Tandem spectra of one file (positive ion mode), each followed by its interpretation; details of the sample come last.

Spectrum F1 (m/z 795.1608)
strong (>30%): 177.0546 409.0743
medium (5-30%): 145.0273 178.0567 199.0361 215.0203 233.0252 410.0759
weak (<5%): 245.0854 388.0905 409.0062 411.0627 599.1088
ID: Ion formula C32H36NaO22+; adduct and structure open. Likely class: Organooxygen compounds. (p = 0.97). tR 1.5 min.
Peaks:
  409.0743 C16H18NaO11+
  199.0361 C10H8NaO3+
  177.0546 C10H9O3+

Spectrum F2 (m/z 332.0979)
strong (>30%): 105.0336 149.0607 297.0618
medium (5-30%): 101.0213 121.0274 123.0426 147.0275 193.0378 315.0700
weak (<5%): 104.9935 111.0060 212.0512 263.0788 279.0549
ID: Likely formula C13H14O9 ([M+NH4]+, ion C13H18NO9+). (p = 0.95). tR 1.2 min.
Candidates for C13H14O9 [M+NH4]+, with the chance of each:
  2-benzoyloxy-3,4,5-trihydroxyhexanedioic acid, O=C(OC(C(=O)O)C(O)C(O)C(O)C(=O)O)c1ccccc1: 50%
  O=C(OC(C(O)C(=O)O)C(O)C(O)C(=O)O)c1ccccc1 (in silico): 4%
  something else: 46%
Peaks:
  297.0618 C13H13O8+
  149.0607 C9H9O2+
  105.0336 C7H5O+

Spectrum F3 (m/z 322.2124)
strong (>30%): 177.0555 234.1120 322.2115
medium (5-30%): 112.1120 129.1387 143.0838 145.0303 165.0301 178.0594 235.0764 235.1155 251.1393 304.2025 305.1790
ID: Likely formula C17H27N3O3 ([M+H]+, ion C17H28N3O3+). Likely class: Phenols. (p = 0.95). tR 1.3 min.
Candidates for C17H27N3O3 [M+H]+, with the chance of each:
  COc1cc(C=CC(=O)NCCCNCCCCN)ccc1O (in silico): 18%
  COc1cc(C=CC(=O)NCCCCNCCCN)ccc1O: 15%
  something else: 67%
Peaks:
  322.2115 precursor
  304.2025 C17H26N3O2+
  251.1393 C13H19N2O3+
  234.1120 C13H16NO3+
  177.0555 C10H9O3+
  165.0301 C7H5N2O3+
  129.1387 C7H17N2+
  112.1120 C7H14N+

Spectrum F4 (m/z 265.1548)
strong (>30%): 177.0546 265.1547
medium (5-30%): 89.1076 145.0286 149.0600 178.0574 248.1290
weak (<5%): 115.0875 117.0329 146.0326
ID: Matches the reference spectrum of Feruloylputrescine. Formula C14H20N2O3, ion [M+H]+, structure C(N)CCCNC(=O)C=Cc1ccc(O)c(OC)c1. tR 1.4 min.
Peaks:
  265.1547 precursor
  248.1290 C14H18NO3+
  177.0546 C10H9O3+ feruloyl acylium
  149.0600 C9H9O2+
  145.0286 C9H5O2+
  117.0329 C8H5O+
  115.0875 C5H11N2O+
  89.1076 C4H13N2+

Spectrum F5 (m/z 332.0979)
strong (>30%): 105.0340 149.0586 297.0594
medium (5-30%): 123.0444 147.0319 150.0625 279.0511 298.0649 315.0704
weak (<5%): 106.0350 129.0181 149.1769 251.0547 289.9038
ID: Likely formula C13H14O9 ([M+NH4]+, ion C13H18NO9+). (p = 0.95). tR 1.2 min.
Candidates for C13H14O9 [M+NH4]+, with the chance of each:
  2-benzoyloxy-3,4,5-trihydroxyhexanedioic acid, O=C(OC(C(=O)O)C(O)C(O)C(O)C(=O)O)c1ccccc1: 50%
  O=C(OC(C(O)C(=O)O)C(O)C(O)C(=O)O)c1ccccc1 (in silico): 4%
  something else: 46%
Peaks:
  315.0704 C13H15O9+
  279.0511 C13H11O7+
  251.0547 C12H11O6+
  129.0181 C5H5O4+
  123.0444 C7H7O2+
  105.0340 C7H5O+

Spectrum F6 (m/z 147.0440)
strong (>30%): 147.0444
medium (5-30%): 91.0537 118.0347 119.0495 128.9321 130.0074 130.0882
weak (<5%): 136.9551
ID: Ion formula C9H7O2+; adduct and structure open. (p = 1.00). tR 1.4 min.
Peaks:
  147.0444 precursor
  119.0495 C8H7O+
  91.0537 C7H7+

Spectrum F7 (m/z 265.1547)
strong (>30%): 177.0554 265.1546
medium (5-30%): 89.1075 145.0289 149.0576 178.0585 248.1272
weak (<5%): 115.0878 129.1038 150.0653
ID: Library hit: Feruloylputrescine; C14H20N2O3; [M+H]+; COc1cc(C=CC(=O)NCCCCN)ccc1O. Isomers are not excluded. (Phenylpropanoids and polyketides > Cinnamic acids and derivatives). tR 1.5 min.
Peaks:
  265.1546 precursor
  177.0554 C10H9O3+ feruloyl acylium
  145.0289 C9H5O2+
  89.1075 C4H13N2+

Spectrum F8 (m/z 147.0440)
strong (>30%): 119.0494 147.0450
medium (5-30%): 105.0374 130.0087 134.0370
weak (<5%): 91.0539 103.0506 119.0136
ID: Ion formula C9H7O2+; adduct and structure open. (p = 0.99). tR 1.5 min.
Peaks:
  147.0450 precursor
  134.0370 C8H6O2+•
  119.0494 C8H7O+
  91.0539 C7H7+

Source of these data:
Sample origin: Citrus sinensis
MS platform: maXis 4G
Preparation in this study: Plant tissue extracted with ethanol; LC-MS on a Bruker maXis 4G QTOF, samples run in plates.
Material: Leaf
Health: Sick
Genotype: rootstock: 897 (Cleo x Flying Dragon Trifoliate)
Strain: Ruby Red
Hlb disease rating: 4
Project: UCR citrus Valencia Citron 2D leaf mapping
Tags: citrus, HLB, greening, leaf, orange, citron
MassIVE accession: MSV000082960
